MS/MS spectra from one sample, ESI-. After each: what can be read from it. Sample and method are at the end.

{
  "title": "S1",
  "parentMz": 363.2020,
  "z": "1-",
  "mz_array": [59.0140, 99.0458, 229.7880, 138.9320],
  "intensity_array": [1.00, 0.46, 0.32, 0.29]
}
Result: Ion formula C17H31O8-; adduct and structure open. Confidence 0.93. RT = 8.2 min CE 30.
Peak assignments: 99.0458 C5H7O2-; 59.0140 C2H3O2-

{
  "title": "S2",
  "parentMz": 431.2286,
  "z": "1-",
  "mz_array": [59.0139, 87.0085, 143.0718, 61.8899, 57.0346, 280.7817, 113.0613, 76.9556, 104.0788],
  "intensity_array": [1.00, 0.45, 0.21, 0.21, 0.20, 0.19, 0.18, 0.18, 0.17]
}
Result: Ion formula C21H35O9-; adduct and structure open. Confidence 0.95. RT = 8.2 min CE 30.
Peak assignments: 143.0718 C7H11O3-; 113.0613 C6H9O2-; 87.0085 C3H3O3-; 59.0139 C2H3O2-; 57.0346 C3H5O-

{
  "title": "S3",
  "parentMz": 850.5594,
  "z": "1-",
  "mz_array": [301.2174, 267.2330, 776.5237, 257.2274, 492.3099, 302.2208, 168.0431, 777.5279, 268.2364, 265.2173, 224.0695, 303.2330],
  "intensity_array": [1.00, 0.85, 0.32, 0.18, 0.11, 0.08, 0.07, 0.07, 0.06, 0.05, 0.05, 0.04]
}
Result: Level 3: PC 17:1_20:5 | C45H78NO8P | [M+CH3COO]-. RT = 8.2 min CE 30.
Peak assignments: 776.5237 C44H75NO8P- (loss of C3H6O2); 492.3099 C24H47NO7P-; 303.2330 C20H31O2-; 301.2174 C20H29O2-; 267.2330 C17H31O2-; 265.2173 C17H29O2-; 257.2274 C19H29-; 224.0695 C7H15NO5P-; 168.0431 C4H11NO4P-

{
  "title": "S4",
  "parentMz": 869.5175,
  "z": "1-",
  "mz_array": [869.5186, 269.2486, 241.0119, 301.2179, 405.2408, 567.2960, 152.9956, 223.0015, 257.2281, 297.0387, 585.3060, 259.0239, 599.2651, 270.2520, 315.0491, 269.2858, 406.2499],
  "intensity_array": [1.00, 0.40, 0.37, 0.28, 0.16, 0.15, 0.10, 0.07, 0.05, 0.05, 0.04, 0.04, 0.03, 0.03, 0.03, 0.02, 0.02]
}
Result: PI 17:0_20:5, C46H79O13P, [M-H]-; phosphatidylinositol by its class-specific fragments. RT = 8.2 min CE 30.
Peak assignments: 869.5186 C46H78O13P- precursor; 585.3060 C26H50O12P-; 405.2408 C20H38O6P-; 315.0491 C9H16O10P-; 301.2179 C20H29O2-; 297.0387 C9H14O9P-; 269.2858 C18H37O-; 269.2486 C17H33O2-; 259.0239 C13H7O6-; 257.2281 C19H29-; 241.0119 C6H10O8P-; 223.0015 C6H8O7P-; 152.9956 C3H6O5P-

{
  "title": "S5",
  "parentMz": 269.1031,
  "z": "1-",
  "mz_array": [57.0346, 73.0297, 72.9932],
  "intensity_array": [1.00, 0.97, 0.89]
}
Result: Ion formula C13H17O6-; adduct and structure open. Confidence 0.92. RT = 8.3 min CE 30.
Peak assignments: 73.0297 C3H5O2- (loss of C10H12O4); 72.9932 C2HO3- (loss of C11H16O3); 57.0346 C3H5O-

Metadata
Organism: Caenorhabditis elegans
Mass spectrometer: Thermo Orbitrap ID-X Tribrid
Sample: time: day 1 adult; material: whole worms (day 1 adults); medium: NGM plates with OP50, 51 mM NaCl; genotype: wild type; method: negative mode lipidomics, C18; sample source: C.Elegans tissue
Study: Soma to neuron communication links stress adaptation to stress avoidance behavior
